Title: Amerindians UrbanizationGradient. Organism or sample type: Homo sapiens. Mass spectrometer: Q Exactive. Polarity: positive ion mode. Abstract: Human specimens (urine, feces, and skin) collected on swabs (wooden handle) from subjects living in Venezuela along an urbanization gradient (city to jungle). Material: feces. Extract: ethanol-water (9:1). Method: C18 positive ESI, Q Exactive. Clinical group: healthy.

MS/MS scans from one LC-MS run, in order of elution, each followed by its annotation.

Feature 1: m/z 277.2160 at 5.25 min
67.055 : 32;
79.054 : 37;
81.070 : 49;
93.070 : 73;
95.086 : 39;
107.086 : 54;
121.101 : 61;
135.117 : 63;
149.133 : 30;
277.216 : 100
The ion is C18H29O2+.
Peaks:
- m/z 277.216 C18H29O2+ (precursor)
- m/z 149.133 C11H17+
- m/z 135.117 C10H15+
- m/z 107.086 C8H11+
- m/z 95.086 C7H11+
- m/z 93.070 C7H9+
- m/z 81.070 C6H9+
- m/z 79.054 C6H7+
- m/z 67.055 C5H7+

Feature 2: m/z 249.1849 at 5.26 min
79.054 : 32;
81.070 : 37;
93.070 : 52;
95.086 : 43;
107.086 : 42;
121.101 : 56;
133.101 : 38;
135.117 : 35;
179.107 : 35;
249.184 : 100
The ion is C16H25O2+.
Peaks:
- m/z 249.184 C16H25O2+ (precursor)
- m/z 179.107 C11H15O2+
- m/z 135.117 C10H15+
- m/z 107.086 C8H11+
- m/z 95.086 C7H11+
- m/z 93.070 C7H9+
- m/z 81.070 C6H9+
- m/z 79.054 C6H7+

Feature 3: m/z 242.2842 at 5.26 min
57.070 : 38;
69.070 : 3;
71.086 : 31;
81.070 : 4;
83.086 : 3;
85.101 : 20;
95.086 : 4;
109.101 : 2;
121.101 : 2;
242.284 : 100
The ion is C16H36N+. Likely class: Organonitrogen compounds.
Peaks:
- m/z 242.284 C16H36N+ (precursor)
- m/z 85.101 C6H13+
- m/z 83.086 C6H11+
- m/z 71.086 C5H11+
- m/z 69.070 C5H9+
- m/z 57.070 C4H9+

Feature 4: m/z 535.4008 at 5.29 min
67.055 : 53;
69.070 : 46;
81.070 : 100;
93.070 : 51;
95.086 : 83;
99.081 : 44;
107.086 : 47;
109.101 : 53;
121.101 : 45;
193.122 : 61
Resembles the [M+H]+ spectrum of Panaxatriol (CC1(C)CCCC(C)(C2CCC3(C)C2C(O)CC2C4(C)CCC(O)C(C)(C)C4C(O)CC23C)O1, m/z 477.3938); the precursor differs by +C2H2O2. That gives C32H54O6 ([M+H]+). The formula is firmer than the structure.
Peaks:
- m/z 193.122 C12H17O2+
- m/z 109.101 C8H13+
- m/z 107.086 C8H11+
- m/z 99.081 C6H11O+
- m/z 95.086 C7H11+
- m/z 93.070 C7H9+
- m/z 81.070 C6H9+
- m/z 69.070 C5H9+
- m/z 67.055 C5H7+

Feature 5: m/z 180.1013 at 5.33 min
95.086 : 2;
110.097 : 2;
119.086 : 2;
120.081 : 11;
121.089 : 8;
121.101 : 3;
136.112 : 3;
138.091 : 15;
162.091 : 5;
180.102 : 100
The ion is C10H14NO2+.
Peaks:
- m/z 180.102 C10H14NO2+ (precursor)
- m/z 162.091 C10H12NO+
- m/z 138.091 C8H12NO+
- m/z 136.112 C9H14N+
- m/z 120.081 C8H10N+
- m/z 119.086 C9H11+
- m/z 110.097 C7H12N+
- m/z 95.086 C7H11+

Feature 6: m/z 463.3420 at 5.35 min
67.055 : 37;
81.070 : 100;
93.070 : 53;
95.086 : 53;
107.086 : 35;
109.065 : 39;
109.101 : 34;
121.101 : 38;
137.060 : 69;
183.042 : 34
The ion is C28H47O5+.
Peaks:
- m/z 137.060 C8H9O2+
- m/z 109.101 C8H13+
- m/z 109.065 C7H9O+
- m/z 107.086 C8H11+
- m/z 95.086 C7H11+
- m/z 93.070 C7H9+
- m/z 81.070 C6H9+
- m/z 67.055 C5H7+

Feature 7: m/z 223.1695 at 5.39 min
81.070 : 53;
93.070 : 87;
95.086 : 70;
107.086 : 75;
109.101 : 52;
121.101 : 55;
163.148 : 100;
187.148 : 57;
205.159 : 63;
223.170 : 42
The ion is C14H23O2+.
Peaks:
- m/z 223.170 C14H23O2+ (precursor)
- m/z 205.159 C14H21O+
- m/z 187.148 C14H19+
- m/z 163.148 C12H19+
- m/z 109.101 C8H13+
- m/z 107.086 C8H11+
- m/z 95.086 C7H11+
- m/z 93.070 C7H9+
- m/z 81.070 C6H9+

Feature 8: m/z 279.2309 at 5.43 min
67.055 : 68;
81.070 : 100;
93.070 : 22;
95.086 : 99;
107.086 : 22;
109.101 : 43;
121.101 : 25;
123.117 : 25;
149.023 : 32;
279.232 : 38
The ion is C18H31O2+. Likely class: Fatty Acyls.
Peaks:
- m/z 279.232 C18H31O2+ (precursor)
- m/z 123.117 C9H15+
- m/z 109.101 C8H13+
- m/z 107.086 C8H11+
- m/z 95.086 C7H11+
- m/z 93.070 C7H9+
- m/z 81.070 C6H9+
- m/z 67.055 C5H7+

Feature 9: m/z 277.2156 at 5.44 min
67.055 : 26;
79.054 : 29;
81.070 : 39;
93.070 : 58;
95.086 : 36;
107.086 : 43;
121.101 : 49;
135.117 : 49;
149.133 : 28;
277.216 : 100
The ion is C18H29O2+.
Peaks:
- m/z 277.216 C18H29O2+ (precursor)
- m/z 149.133 C11H17+
- m/z 135.117 C10H15+
- m/z 107.086 C8H11+
- m/z 95.086 C7H11+
- m/z 93.070 C7H9+
- m/z 81.070 C6H9+
- m/z 79.054 C6H7+
- m/z 67.055 C5H7+

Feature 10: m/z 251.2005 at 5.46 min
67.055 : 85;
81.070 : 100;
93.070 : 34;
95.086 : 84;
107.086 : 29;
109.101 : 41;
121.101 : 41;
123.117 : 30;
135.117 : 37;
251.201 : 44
The ion is C16H27O2+. Likely class: Fatty Acyls.
Peaks:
- m/z 251.201 C16H27O2+ (precursor)
- m/z 135.117 C10H15+
- m/z 123.117 C9H15+
- m/z 109.101 C8H13+
- m/z 107.086 C8H11+
- m/z 95.086 C7H11+
- m/z 93.070 C7H9+
- m/z 81.070 C6H9+
- m/z 67.055 C5H7+

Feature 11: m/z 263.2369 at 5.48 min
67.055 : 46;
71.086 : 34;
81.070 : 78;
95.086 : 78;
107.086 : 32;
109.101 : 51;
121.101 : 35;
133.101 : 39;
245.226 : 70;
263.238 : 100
The ion is C18H31O+. Likely class: Fatty Acyls.
Peaks:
- m/z 263.238 C18H31O+ (precursor)
- m/z 245.226 C18H29+
- m/z 109.101 C8H13+
- m/z 107.086 C8H11+
- m/z 95.086 C7H11+
- m/z 81.070 C6H9+
- m/z 71.086 C5H11+
- m/z 67.055 C5H7+

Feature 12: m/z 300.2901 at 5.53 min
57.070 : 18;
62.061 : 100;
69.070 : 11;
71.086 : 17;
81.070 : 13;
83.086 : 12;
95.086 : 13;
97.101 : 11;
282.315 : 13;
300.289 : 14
[M+H]+ of NAE 16:0, C18H37NO2 (rule-based lipid annotation). The spectrum gives chain length, not branching or attachment site.
Peaks:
- m/z 300.289 C18H38NO2+ (precursor)
- m/z 97.101 C7H13+
- m/z 95.086 C7H11+
- m/z 83.086 C6H11+
- m/z 81.070 C6H9+
- m/z 71.086 C5H11+
- m/z 69.070 C5H9+
- m/z 62.061 C2H8NO+
- m/z 57.070 C4H9+

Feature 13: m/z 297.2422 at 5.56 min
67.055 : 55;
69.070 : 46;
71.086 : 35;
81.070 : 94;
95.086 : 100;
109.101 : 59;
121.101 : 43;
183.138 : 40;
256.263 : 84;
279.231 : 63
The ion is C18H33O3+.
Peaks:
- m/z 279.231 C18H31O2+
- m/z 183.138 C11H19O2+
- m/z 109.101 C8H13+
- m/z 95.086 C7H11+
- m/z 81.070 C6H9+
- m/z 71.086 C5H11+
- m/z 69.070 C5H9+
- m/z 67.055 C5H7+

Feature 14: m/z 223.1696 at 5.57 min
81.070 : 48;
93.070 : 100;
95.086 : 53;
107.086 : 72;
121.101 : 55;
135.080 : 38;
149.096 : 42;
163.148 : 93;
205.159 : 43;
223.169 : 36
The ion is C14H23O2+.
Peaks:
- m/z 223.169 C14H23O2+ (precursor)
- m/z 205.159 C14H21O+
- m/z 163.148 C12H19+
- m/z 149.096 C10H13O+
- m/z 135.080 C9H11O+
- m/z 107.086 C8H11+
- m/z 95.086 C7H11+
- m/z 93.070 C7H9+
- m/z 81.070 C6H9+

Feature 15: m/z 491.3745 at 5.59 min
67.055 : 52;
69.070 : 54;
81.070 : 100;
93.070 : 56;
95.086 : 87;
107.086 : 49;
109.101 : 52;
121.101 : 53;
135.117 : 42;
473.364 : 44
Level 3: related to the [M+H-H2O]+ ion of Panaxatriol, CC1(C)CCCC(C)(C2CCC3(C)C2C(O)CC2C4(C)CCC(O)C(C)(C)C4C(O)CC23C)O1, with +O2 (+31.9898 Da). Ion formula C30H51O5+. Reads as two more oxygens. Treat the relationship as a lead only.
Peaks:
- m/z 473.364 C30H49O4+
- m/z 135.117 C10H15+
- m/z 109.101 C8H13+
- m/z 107.086 C8H11+
- m/z 95.086 C7H11+
- m/z 93.070 C7H9+
- m/z 81.070 C6H9+
- m/z 69.070 C5H9+
- m/z 67.055 C5H7+

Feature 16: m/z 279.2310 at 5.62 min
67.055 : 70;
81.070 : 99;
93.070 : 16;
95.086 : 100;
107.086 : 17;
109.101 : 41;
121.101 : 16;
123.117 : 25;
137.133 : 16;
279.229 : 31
The ion is C18H31O2+. Likely class: Fatty Acyls.
Peaks:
- m/z 279.229 C18H31O2+ (precursor)
- m/z 137.133 C10H17+
- m/z 123.117 C9H15+
- m/z 109.101 C8H13+
- m/z 107.086 C8H11+
- m/z 95.086 C7H11+
- m/z 93.070 C7H9+
- m/z 81.070 C6H9+
- m/z 67.055 C5H7+

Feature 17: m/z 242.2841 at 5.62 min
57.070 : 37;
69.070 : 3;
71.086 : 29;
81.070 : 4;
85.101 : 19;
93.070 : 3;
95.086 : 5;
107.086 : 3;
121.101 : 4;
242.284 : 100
The ion is C16H36N+. Likely class: Organonitrogen compounds.
Peaks:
- m/z 242.284 C16H36N+ (precursor)
- m/z 85.101 C6H13+
- m/z 71.086 C5H11+
- m/z 69.070 C5H9+
- m/z 57.070 C4H9+

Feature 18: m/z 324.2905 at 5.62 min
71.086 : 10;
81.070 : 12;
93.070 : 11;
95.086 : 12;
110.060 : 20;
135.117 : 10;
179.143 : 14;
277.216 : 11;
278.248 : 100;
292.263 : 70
C20H38NO2+; most likely C20H37NO2 as [M+H]+. No structure assigned.
Peaks:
- m/z 292.263 C19H34NO+
- m/z 278.248 C18H32NO+
- m/z 179.143 C12H19O+
- m/z 135.117 C10H15+
- m/z 110.060 C6H8NO+
- m/z 95.086 C7H11+
- m/z 93.070 C7H9+
- m/z 81.070 C6H9+
- m/z 71.086 C5H11+

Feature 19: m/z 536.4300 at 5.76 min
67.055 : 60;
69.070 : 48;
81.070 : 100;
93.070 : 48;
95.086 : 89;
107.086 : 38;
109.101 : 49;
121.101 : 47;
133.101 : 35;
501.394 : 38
Formula only (level 4): C32H54O5, [M+NH4]+.
Peaks:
- m/z 501.394 C32H53O4+
- m/z 109.101 C8H13+
- m/z 107.086 C8H11+
- m/z 95.086 C7H11+
- m/z 93.070 C7H9+
- m/z 81.070 C6H9+
- m/z 69.070 C5H9+
- m/z 67.055 C5H7+

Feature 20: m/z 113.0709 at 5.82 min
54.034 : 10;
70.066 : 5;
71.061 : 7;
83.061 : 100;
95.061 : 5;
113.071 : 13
The ion is C5H9N2O+.
Peaks:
- m/z 113.071 C5H9N2O+ (precursor)
- m/z 95.061 C5H7N2+
- m/z 83.061 C4H7N2+
- m/z 71.061 C3H7N2+
- m/z 70.066 C4H8N+
- m/z 54.034 C3H4N+
Candidates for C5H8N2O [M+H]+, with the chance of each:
- 2H-pyrimidin-1-ylmethanol, OCN1C=CC=NC1 24%
- N#CCCN1COC1 (in silico) 3%
- something else 73%

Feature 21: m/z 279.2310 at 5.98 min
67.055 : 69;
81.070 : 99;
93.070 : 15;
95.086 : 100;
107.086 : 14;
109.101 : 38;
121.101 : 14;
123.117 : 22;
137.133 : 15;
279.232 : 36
The ion is C18H31O2+. Likely class: Fatty Acyls.
Peaks:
- m/z 279.232 C18H31O2+ (precursor)
- m/z 137.133 C10H17+
- m/z 123.117 C9H15+
- m/z 109.101 C8H13+
- m/z 107.086 C8H11+
- m/z 95.086 C7H11+
- m/z 93.070 C7H9+
- m/z 81.070 C6H9+
- m/z 67.055 C5H7+

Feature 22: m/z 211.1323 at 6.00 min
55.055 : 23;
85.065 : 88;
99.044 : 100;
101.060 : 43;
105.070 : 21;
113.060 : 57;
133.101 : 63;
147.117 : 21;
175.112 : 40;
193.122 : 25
The ion is C12H19O3+.
Peaks:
- m/z 193.122 C12H17O2+
- m/z 175.112 C12H15O+
- m/z 147.117 C11H15+
- m/z 113.060 C6H9O2+
- m/z 105.070 C8H9+
- m/z 101.060 C5H9O2+
- m/z 99.044 C5H7O2+
- m/z 85.065 C5H9O+
- m/z 55.055 C4H7+

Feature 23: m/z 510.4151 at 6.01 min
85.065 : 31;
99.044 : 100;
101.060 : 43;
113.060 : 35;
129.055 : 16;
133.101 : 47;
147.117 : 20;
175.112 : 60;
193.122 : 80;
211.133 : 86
C30H56NO5+; most likely C30H52O5 as [M+NH4]+. No structure assigned.
Peaks:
- m/z 211.133 C12H19O3+
- m/z 193.122 C12H17O2+
- m/z 175.112 C12H15O+
- m/z 147.117 C11H15+
- m/z 129.055 C6H9O3+
- m/z 113.060 C6H9O2+
- m/z 101.060 C5H9O2+
- m/z 99.044 C5H7O2+
- m/z 85.065 C5H9O+

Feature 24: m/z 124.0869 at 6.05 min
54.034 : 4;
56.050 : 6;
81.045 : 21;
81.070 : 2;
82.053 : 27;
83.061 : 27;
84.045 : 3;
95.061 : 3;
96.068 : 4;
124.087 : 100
The ion is C6H10N3+.
Peaks:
- m/z 124.087 C6H10N3+ (precursor)
- m/z 95.061 C5H7N2+
- m/z 83.061 C4H7N2+
- m/z 81.045 C4H5N2+
- m/z 56.050 C3H6N+
- m/z 54.034 C3H4N+

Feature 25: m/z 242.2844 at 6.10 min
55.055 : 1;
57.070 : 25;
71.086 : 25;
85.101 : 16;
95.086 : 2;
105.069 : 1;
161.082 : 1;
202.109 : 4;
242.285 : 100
The ion is C16H36N+. Likely class: Organonitrogen compounds.
Peaks:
- m/z 242.285 C16H36N+ (precursor)
- m/z 85.101 C6H13+
- m/z 71.086 C5H11+
- m/z 57.070 C4H9+
- m/z 55.055 C4H7+

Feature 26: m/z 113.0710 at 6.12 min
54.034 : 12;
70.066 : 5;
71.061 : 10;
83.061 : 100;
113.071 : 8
The ion is C5H9N2O+.
Peaks:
- m/z 113.071 C5H9N2O+ (precursor)
- m/z 83.061 C4H7N2+
- m/z 71.061 C3H7N2+
- m/z 70.066 C4H8N+
- m/z 54.034 C3H4N+
Candidates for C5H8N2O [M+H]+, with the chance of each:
- 2H-pyrimidin-1-ylmethanol, OCN1C=CC=NC1 24%
- N#CCCN1COC1 (in silico) 3%
- something else 73%

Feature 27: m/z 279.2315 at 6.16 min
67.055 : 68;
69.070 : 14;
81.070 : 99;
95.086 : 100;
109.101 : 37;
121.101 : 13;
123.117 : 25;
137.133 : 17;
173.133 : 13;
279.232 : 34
The ion is C18H31O2+. Likely class: Fatty Acyls.
Peaks:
- m/z 279.232 C18H31O2+ (precursor)
- m/z 137.133 C10H17+
- m/z 123.117 C9H15+
- m/z 109.101 C8H13+
- m/z 95.086 C7H11+
- m/z 81.070 C6H9+
- m/z 69.070 C5H9+
- m/z 67.055 C5H7+

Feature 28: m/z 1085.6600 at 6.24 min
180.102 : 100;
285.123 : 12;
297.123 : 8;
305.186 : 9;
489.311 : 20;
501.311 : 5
Not annotated.

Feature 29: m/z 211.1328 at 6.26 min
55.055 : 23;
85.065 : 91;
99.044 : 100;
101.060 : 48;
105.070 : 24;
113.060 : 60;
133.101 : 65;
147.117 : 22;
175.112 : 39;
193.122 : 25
The ion is C12H19O3+.
Peaks:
- m/z 193.122 C12H17O2+
- m/z 175.112 C12H15O+
- m/z 147.117 C11H15+
- m/z 113.060 C6H9O2+
- m/z 105.070 C8H9+
- m/z 101.060 C5H9O2+
- m/z 99.044 C5H7O2+
- m/z 85.065 C5H9O+
- m/z 55.055 C4H7+

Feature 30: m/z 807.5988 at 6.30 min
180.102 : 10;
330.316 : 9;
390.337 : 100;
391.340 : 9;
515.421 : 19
Unknown.
